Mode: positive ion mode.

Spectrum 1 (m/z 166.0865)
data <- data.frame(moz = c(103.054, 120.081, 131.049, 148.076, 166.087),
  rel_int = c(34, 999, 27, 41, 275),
  ann = c("C8H7+ (loss of CH5NO2)", "C8H10N+ (loss of CH2O2)", "C9H7O+ (loss of H2O + NH3)", NA, "precursor"))
Assignment: Level 2: Phenylalanine | C9H11NO2 | [M+H]+ | NC(Cc1ccccc1)C(=O)O. Compound class: Organic acids and derivatives > Carboxylic acids and derivatives. RT = 0.4 min

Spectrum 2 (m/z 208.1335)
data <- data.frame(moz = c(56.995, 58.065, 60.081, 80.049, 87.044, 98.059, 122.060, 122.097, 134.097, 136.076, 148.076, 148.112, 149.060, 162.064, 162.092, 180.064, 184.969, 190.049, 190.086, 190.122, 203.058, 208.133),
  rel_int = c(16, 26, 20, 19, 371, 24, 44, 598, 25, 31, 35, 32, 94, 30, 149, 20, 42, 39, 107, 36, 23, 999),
  ann = c(NA, "C3H8N+", NA, NA, "C4H7O2+", "C5H8NO+", "C7H8NO+ (loss of C5H10O)", "C8H12N+ (loss of C4H6O2)", "C9H12N+ (loss of C3H6O2)", "C8H10NO+ (loss of C4H8O)", "C9H10NO+ (loss of C3H8O)", "C10H14N+ (loss of C2H4O2)", "C9H9O2+ (loss of C3H9N)", NA, "C10H12NO+ (loss of C2H6O)", NA, NA, NA, NA, "C12H16NO+ (loss of H2O)", NA, "precursor"))
Assignment: The ion is C12H18NO2+. (p = 0.99). RT = 0.6 min

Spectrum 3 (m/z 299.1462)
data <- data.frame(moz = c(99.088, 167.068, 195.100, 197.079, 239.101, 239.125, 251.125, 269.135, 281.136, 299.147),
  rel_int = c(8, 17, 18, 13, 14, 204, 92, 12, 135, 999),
  ann = c(NA, "C7H12NaO3+", "C9H16NaO3+", "C8H14NaO4+", NA, "C11H20NaO4+ (loss of C2H4O2)", "C12H20NaO4+ (loss of CH4O2)", NA, "C13H22NaO5+ (loss of H2O)", "precursor"))
Assignment: C13H24NaO6+; most likely C13H24O6 as [M+Na]+. No structure assigned. (p = 0.90). RT = 1.3 min

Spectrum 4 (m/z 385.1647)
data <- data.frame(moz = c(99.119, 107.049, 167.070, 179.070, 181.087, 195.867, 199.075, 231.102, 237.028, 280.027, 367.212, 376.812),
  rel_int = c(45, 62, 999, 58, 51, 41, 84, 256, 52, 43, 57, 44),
  ann = c(NA, "C7H7O+", "C9H11O3+", "C10H11O3+", "C10H13O3+", NA, "C13H11O2+", "C14H15O3+", NA, NA, NA, NA))
Assignment: The ion is C22H25O6+. (p = 0.99). RT = 2.0 min

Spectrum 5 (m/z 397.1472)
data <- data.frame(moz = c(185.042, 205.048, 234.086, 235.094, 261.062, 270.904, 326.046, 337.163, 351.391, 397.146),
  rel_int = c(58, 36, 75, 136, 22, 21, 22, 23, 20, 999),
  ann = c("C6H10NaO5+", "C9H10NaO4+", "C11H15NaO4+•", "C11H16NaO4+", NA, NA, NA, NA, NA, "precursor"))
Assignment: C17H26NaO9+; most likely C17H26O9 as [M+Na]+. No structure assigned. Class: Organooxygen compounds. (p = 0.93). RT = 2.2 min.
Ranked candidates for C17H26O9 [M+Na]+: 0.53 Dihydrosyringin, COc1cc(CCCO)cc(OC)c1OC1OC(CO)C(O)C(O)C1O; 0.47 other

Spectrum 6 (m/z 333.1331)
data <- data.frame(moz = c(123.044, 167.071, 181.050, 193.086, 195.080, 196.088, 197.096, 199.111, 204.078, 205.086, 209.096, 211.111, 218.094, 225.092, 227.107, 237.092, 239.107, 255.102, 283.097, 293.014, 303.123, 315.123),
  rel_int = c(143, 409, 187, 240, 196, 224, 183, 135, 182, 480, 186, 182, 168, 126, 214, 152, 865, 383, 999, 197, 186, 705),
  ann = c("C7H7O2+", "C9H11O3+", "C9H9O4+", "C11H13O3+", "C14H11O+", "C14H12O+•", "C14H13O+", "C14H15O+", "C12H12O3+•", "C12H13O3+", "C15H13O+", "C15H15O+", "C13H14O3+•", "C15H13O2+", "C15H15O2+", "C16H13O2+ (loss of C2H8O4)", "C16H15O2+ (loss of C2H6O4)", "C16H15O3+ (loss of C2H6O3)", "C17H15O4+ (loss of CH6O2)", NA, "C17H19O5+ (loss of CH2O)", "C18H19O5+ (loss of H2O)"))
Assignment: The ion is C18H21O6+. (p = 0.98). RT = 2.2 min

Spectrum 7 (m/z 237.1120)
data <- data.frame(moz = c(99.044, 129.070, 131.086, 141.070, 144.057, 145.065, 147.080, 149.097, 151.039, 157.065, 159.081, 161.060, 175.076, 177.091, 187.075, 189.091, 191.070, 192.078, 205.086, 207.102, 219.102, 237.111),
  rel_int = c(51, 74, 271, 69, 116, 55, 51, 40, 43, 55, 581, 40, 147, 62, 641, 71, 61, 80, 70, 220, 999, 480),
  ann = c("C5H7O2+", "C10H9+", "C10H11+", "C11H9+ (loss of C2H8O4)", "C10H8O+•", "C10H9O+ (loss of C3H8O3)", "C10H11O+ (loss of C3H6O3)", NA, "C8H7O3+ (loss of C5H10O)", "C11H9O+ (loss of C2H8O3)", "C11H11O+ (loss of C2H6O3)", NA, "C11H11O2+ (loss of C2H6O2)", "C11H13O2+ (loss of C2H4O2)", "C12H11O2+ (loss of CH6O2)", "C12H13O2+ (loss of CH4O2)", "C11H11O3+ (loss of C2H6O)", NA, "C12H13O3+ (loss of CH4O)", "C12H15O3+ (loss of CH2O)", "C13H15O3+ (loss of H2O)", "precursor"))
Assignment: C13H17O4+; most likely C13H16O4 as [M+H]+. No structure assigned. (p = 0.86). RT = 2.6 min.
Ranked candidates for C13H16O4 [M+H]+: 0.32 COc1cc(C2OCC3COCC32)ccc1O; 0.11 COc1cc(C23COCC2COC3)ccc1O; 0.57 other

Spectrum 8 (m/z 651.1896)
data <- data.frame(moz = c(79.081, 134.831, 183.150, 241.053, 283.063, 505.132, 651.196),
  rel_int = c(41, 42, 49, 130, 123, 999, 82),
  ann = c(NA, NA, NA, NA, "C7H16NaO10+", "C22H26NaO12+", "precursor"))
Assignment: The ion is C28H36NaO16+. (p = 0.90). RT = 2.7 min

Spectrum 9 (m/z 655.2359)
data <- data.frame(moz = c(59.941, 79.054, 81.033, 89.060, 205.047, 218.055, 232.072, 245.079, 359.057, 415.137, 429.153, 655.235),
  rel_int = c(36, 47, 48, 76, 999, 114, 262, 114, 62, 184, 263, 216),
  ann = c(NA, "C6H7+", "C5H5O+", "C4H9O2+", "C9H10NaO4+", "C10H11NaO4+•", "C11H13NaO4+•", "C12H14NaO4+", NA, "C20H24NaO8+", "C21H26NaO8+", "precursor"))
Assignment: C32H40NaO13+; most likely C32H40O13 as [M+Na]+. No structure assigned. (p = 0.96). RT = 3.2 min.
Ranked candidates for C32H40O13 [M+Na]+: 0.08 COc1cc(C(O)C(CO)Oc2c(OC)cc(C(O)C(CO)Oc3c(OC)cc(C=CCO)cc3OC)cc2OC)ccc1O (in silico); 0.03 COc1cc(C(O)C(CO)Oc2c(OC)cc(C=CCO)cc2OC)ccc1OC(CO)C(O)c1cc(OC)c(O)c(OC)c1 (in silico); 0.89 other

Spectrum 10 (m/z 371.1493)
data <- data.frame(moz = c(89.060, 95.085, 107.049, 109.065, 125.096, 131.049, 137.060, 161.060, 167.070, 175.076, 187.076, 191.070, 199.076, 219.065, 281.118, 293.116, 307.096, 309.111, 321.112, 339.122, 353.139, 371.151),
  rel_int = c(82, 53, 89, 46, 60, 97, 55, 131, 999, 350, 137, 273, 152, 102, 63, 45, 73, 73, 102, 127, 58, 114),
  ann = c(NA, "C7H11+", "C7H7O+", "C7H9O+", "C8H13O+", "C9H7O+", "C8H9O2+", "C10H9O2+", "C9H11O3+", "C11H11O2+", "C12H11O2+", "C11H11O3+", "C13H11O2+", "C12H11O4+", "C18H17O3+ (loss of C3H6O3)", NA, "C19H15O4+ (loss of C2H8O2)", NA, "C20H17O4+ (loss of CH6O2)", "C20H19O5+ (loss of CH4O)", "C21H21O5+ (loss of H2O)", "precursor"))
Assignment: Ion formula probably C21H23O6+. (p = 0.81). RT = 3.2 min

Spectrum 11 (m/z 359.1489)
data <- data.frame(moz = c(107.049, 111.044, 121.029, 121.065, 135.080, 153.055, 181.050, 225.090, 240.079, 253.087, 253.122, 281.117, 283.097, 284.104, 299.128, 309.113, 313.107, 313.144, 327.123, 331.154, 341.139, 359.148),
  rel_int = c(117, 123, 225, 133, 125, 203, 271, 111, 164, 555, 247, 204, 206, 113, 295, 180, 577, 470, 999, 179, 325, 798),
  ann = c("C7H7O+", "C6H7O2+", "C7H5O2+", "C8H9O+", "C9H11O+", "C8H9O3+", "C9H9O4+", "C15H13O2+", "C15H12O3+•", "C16H13O3+", "C17H17O2+", "C18H17O3+ (loss of C2H6O3)", "C17H15O4+ (loss of C3H8O2)", "C17H16O4+•", "C18H19O4+ (loss of C2H4O2)", "C19H17O4+ (loss of CH6O2)", "C18H17O5+ (loss of C2H6O)", "C19H21O4+ (loss of CH2O2)", "C19H19O5+ (loss of CH4O)", "C19H23O5+ (loss of CO)", "C20H21O5+ (loss of H2O)", "precursor"))
Assignment: The ion is C20H23O6+. (p = 1.00). RT = 3.4 min

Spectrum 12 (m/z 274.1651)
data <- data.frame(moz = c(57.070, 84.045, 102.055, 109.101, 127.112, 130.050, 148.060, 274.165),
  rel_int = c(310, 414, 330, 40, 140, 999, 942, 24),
  ann = c("C4H9+", "C4H6NO+", "C4H8NO2+", "C8H13+", "C8H15O+", "C5H8NO3+", "C5H10NO4+", "precursor"))
Assignment: Level 2: Glu-C8:0 | C13H23NO5 | [M+H]+ | O=C(O)CCC(NC(=O)CCCCCCC)C(=O)O. RT = 3.5 min

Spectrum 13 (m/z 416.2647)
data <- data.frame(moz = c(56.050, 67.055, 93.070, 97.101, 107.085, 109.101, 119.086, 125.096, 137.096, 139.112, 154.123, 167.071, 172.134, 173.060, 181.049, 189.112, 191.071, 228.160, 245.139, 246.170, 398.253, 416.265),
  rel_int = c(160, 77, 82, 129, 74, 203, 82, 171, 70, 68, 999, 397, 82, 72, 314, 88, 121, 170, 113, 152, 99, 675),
  ann = c("C3H6N+", "C5H7+", "C7H9+", "C7H13+", "C8H11+", "C8H13+", "C9H11+", "C8H13O+", "C9H13O+", "C9H15O+", "C9H16NO+", "C9H11O3+", "C9H18NO2+", "C11H9O2+", "C9H9O4+", "C9H17O4+", "C11H11O3+", "C12H22NO3+", "C12H21O5+", "C12H24NO4+", NA, "precursor"))
Assignment: C21H38NO7+; most likely C21H37NO7 as [M+H]+. No structure assigned. (p = 0.96). RT = 3.6 min

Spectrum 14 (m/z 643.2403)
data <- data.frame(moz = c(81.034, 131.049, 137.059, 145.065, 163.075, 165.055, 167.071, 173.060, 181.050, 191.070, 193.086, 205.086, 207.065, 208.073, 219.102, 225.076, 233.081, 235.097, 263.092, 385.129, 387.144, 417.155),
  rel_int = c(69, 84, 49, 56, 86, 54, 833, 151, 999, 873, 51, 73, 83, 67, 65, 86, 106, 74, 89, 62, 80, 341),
  ann = c("C5H5O+", "C9H7O+", "C8H9O2+", "C10H9O+", "C10H11O2+", "C9H9O3+", "C9H11O3+", "C11H9O2+", "C9H9O4+", "C11H11O3+", "C11H13O3+", "C12H13O3+", "C11H11O4+", NA, "C13H15O3+", "C11H13O5+", "C13H13O4+", "C13H15O4+", "C14H15O5+", "C21H21O7+", "C21H23O7+", "C22H25O8+"))
Assignment: C33H39O13+; most likely C33H38O13 as [M+H]+. No structure assigned. Class: Furanoid lignans. (p = 0.88). RT = 3.7 min

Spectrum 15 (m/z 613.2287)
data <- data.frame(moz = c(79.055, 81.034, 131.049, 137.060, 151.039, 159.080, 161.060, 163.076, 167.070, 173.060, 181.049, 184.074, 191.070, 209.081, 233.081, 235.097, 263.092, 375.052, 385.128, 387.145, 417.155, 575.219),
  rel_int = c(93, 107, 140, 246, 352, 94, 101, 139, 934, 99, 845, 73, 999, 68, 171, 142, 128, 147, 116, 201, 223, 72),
  ann = c(NA, "C5H5O+", "C9H7O+", "C8H9O2+", "C8H7O3+", NA, "C10H9O2+", "C10H11O2+", "C9H11O3+", "C11H9O2+", "C9H9O4+", NA, "C11H11O3+", "C11H13O4+", "C13H13O4+", "C13H15O4+", "C14H15O5+", NA, "C21H21O7+", "C21H23O7+", "C22H25O8+", NA))
Assignment: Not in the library, but it fragments like HDPP-syringaresinol (COc1cc(C(=O)C(CO)Oc2c(OC)cc(C3OCC4C(c5cc(OC)c(O)c(OC)c5)OCC34)cc2OC)cc(OC)c1O) offset by -30.0106 = -CH2O. Likely C32H36O12, observed as [M+H]+. The formula is firmer than the structure. RT = 3.7 min

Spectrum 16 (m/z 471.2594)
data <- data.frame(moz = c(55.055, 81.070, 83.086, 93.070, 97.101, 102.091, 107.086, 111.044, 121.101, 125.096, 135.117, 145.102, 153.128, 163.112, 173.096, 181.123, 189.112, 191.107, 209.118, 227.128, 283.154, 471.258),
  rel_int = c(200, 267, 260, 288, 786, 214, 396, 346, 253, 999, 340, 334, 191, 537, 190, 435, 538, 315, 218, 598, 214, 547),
  ann = c("C4H7+", "C6H9+", "C6H11+", "C7H9+", "C7H13+", NA, "C8H11+", "C6H7O2+", "C9H13+", "C8H13O+", "C10H15+", "C11H13+", "C10H17O+", "C11H15O+", "C12H13O+", "C11H17O2+", "C9H17O4+", "C12H15O2+", "C12H17O3+", "C12H19O4+", "C15H23O5+", "precursor"))
Assignment: Ion formula probably C24H39O9+. (p = 0.88). RT = 3.9 min

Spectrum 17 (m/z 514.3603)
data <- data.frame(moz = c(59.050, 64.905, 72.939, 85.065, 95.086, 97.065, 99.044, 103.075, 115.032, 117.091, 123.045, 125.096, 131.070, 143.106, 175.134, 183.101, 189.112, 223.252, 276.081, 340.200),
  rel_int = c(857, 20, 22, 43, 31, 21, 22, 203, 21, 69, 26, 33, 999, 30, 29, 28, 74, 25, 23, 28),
  ann = c("C3H7O+", NA, NA, "C5H9O+", NA, NA, NA, "C5H11O2+", NA, "C6H13O2+", NA, NA, "C6H11O3+", NA, NA, NA, "C9H17O4+", NA, NA, NA))
Assignment: C24H52NO10+; most likely C24H48O10 as [M+NH4]+. No structure assigned. (p = 0.97). RT = 4.0 min.
Ranked candidates for C24H48O10 [M+NH4]+: 0.16 CC(O)COC(C)COC(C)COC(C)COC(C)COC(C)COC(C)COC(C)C(=O)O (in silico); 0.08 CC(O)COC(C)COC(C)COC(C)C(=O)OC(C)COC(C)COC(C)COC(C)CO; 0.04 CC(O)COC(C)COC(C)COC(C)COC(C)COC(C)COC(C)COCCC(=O)O; 0.72 other

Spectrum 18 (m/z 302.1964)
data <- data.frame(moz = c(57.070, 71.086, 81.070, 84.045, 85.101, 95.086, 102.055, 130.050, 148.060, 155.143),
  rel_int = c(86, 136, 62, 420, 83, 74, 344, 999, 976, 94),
  ann = c("C4H9+", "C5H11+", "C6H9+", "C4H6NO+", "C6H13+", "C7H11+", "C4H8NO2+", "C5H8NO3+", "C5H10NO4+", "C10H19O+"))
Assignment: [M+H]+, C15H27NO5, CCCCCCCCCC(=O)NC(CCC(=O)O)C(=O)O, Glu-C10:0 [level 2]. RT = 4.2 min

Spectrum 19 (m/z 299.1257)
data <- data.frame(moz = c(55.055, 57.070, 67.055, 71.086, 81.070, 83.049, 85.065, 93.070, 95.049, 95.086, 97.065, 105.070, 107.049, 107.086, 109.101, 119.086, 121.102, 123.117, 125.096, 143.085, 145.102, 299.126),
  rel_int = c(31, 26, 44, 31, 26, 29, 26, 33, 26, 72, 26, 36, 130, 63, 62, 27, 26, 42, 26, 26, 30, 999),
  ann = c("C4H7+", "C4H9+", "C5H7+", "C5H11+", "C6H9+", "C5H7O+", "C5H9O+", "C7H9+", "C6H7O+", "C7H11+", "C6H9O+", "C8H9+", "C7H7O+", "C8H11+", "C8H13+", "C9H11+", "C9H13+", "C9H15+", "C8H13O+", "C11H11+", "C11H13+", "precursor"))
Assignment: The ion is C16H20NaO4+. Another ion of the same compound would help confirm this. (p = 0.92). RT = 4.2 min

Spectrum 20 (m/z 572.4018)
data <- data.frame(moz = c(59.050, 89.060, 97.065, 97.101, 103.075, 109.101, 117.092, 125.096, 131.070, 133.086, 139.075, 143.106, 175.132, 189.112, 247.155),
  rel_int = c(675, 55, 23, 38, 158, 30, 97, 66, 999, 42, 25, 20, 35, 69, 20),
  ann = c("C3H7O+", "C4H9O2+", NA, NA, "C5H11O2+", NA, "C6H13O2+", "C8H13O+", "C6H11O3+", "C6H13O3+", NA, NA, NA, "C9H17O4+", NA))
Assignment: C27H58NO11+; most likely C27H54O11 as [M+NH4]+. No structure assigned. (p = 0.97). RT = 4.3 min.
Ranked candidates for C27H54O11 [M+NH4]+: 0.10 CC(O)COC(C)COC(C)COC(C)COC(C)COC(C)COC(C)COC(C)COC(C)C(=O)O (in silico); 0.08 CC(O)COC(C)COC(C)COC(C)C(=O)OC(C)COC(C)COC(C)COC(C)COC(C)CO; 0.07 CC(O)COC(C)COC(C)COC(C)COC(C)COC(C)COC(C)COC(C)COCCC(=O)O; 0.75 other

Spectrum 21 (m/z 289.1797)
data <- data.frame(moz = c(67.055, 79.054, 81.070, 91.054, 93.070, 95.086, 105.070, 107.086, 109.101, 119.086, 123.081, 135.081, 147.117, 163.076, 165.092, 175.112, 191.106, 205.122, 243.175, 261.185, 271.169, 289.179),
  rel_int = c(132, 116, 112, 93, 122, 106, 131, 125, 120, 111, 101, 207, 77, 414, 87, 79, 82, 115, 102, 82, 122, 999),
  ann = c("C5H7+", "C6H7+", "C6H9+", "C7H7+", "C7H9+", "C7H11+", "C8H9+", "C8H11+", "C8H13+", "C9H11+", "C8H11O+", "C9H11O+", "C11H15+", "C10H11O2+", NA, "C12H15O+", NA, NA, "C17H23O+ (loss of CH2O2)", NA, "C18H23O2+ (loss of H2O)", "precursor"))
Assignment: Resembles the [M+H-H2O]+ spectrum of FA 18:4;O (m/z 275.2006); the precursor differs by +O -H2. That gives C18H25O3+. The formula is firmer than the structure. RT = 4.3 min

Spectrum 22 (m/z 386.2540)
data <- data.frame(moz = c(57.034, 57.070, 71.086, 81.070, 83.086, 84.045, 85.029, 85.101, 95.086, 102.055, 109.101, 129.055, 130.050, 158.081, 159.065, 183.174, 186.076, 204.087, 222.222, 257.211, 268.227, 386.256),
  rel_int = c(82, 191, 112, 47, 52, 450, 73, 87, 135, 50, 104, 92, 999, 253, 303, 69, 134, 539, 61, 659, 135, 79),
  ann = c("C3H5O+", "C4H9+", "C5H11+", "C6H9+", "C6H11+", "C4H6NO+", "C4H5O2+", "C6H13+", "C7H11+", "C4H8NO2+", "C8H13+", "C6H9O3+", "C5H8NO3+", "C7H12NO3+", "C7H11O4+", "C12H23O+", "C8H12NO4+", "C8H14NO5+", "C15H28N+", "C15H29O3+", "C16H30NO2+", "precursor"))
Assignment: The ion is C20H36NO6+. Class: Carboxylic acids and derivatives. (p = 0.99). RT = 4.5 min

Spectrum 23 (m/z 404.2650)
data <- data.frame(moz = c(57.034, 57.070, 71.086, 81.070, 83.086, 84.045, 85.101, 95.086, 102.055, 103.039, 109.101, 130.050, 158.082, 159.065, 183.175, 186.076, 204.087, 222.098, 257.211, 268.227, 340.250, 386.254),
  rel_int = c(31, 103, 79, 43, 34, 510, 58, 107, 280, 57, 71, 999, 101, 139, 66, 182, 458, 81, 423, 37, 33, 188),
  ann = c(NA, "C4H9+", "C5H11+", "C6H9+", NA, "C4H6NO+", "C6H13+", "C7H11+", "C4H8NO2+", "C4H7O3+", "C8H13+", "C5H8NO3+", "C7H12NO3+", "C7H11O4+", "C12H23O+", "C8H12NO4+", "C8H14NO5+", "C8H16NO6+", "C15H29O3+", NA, NA, "C20H36NO6+ (loss of H2O)"))
Assignment: C20H38NO7+; most likely C20H37NO7 as [M+H]+. No structure assigned. Class: Carboxylic acids and derivatives. (p = 0.99). RT = 4.5 min

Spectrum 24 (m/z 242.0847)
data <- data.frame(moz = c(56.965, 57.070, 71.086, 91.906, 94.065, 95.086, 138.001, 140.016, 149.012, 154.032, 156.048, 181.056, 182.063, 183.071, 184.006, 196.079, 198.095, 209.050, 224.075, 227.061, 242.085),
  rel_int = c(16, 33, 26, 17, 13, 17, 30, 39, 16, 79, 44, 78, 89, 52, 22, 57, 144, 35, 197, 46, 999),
  ann = c(NA, "C4H9+", "C5H11+", NA, "C6H8N+", "C7H11+", "C6H4NOS+", "C6H6NOS+", NA, "C7H8NOS+ (loss of C4H8O2)", "C7H10NOS+ (loss of C4H6O2)", "C9H11NOS+•", "C9H12NOS+ (loss of C2H4O2)", "C9H13NOS+•", "C7H6NO3S+ (loss of C4H10)", "C10H14NOS+ (loss of CH2O2)", "C10H16NOS+ (loss of CO2)", "C10H11NO2S+•", "C11H14NO2S+ (loss of H2O)", "C10H13NO3S+•", "precursor"))
Assignment: C11H16NO3S+; most likely C11H15NO3S as [M+H]+. No structure assigned. (p = 0.71). RT = 4.6 min

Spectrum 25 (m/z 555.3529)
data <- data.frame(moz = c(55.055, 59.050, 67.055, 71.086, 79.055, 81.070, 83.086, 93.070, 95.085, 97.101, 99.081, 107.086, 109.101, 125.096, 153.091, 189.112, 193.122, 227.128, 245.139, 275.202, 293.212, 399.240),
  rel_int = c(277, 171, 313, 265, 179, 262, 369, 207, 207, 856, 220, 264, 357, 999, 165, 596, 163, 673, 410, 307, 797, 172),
  ann = c("C4H7+", "C3H7O+", "C5H7+", "C5H11+", "C6H7+", "C6H9+", "C6H11+", "C7H9+", "C7H11+", "C7H13+", "C6H11O+", "C8H11+", "C8H13+", "C8H13O+", "C9H13O2+", "C9H17O4+", "C12H17O2+", "C12H19O4+", "C12H21O5+", "C18H27O2+", "C18H29O3+", NA))
Assignment: Ion formula probably C30H51O9+. (p = 0.78). RT = 4.6 min

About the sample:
Organism or sample type: Homo sapiens
Instrument: Q Exactive
Treatment: bacteriophage therapy with antibiotics
Extract: methanol-water (4:1)
Time: day 34
Clinical group: Staphylococcus aureus device infection
Method: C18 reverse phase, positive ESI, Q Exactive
Material: saliva swab
Data set: Bacteriophage
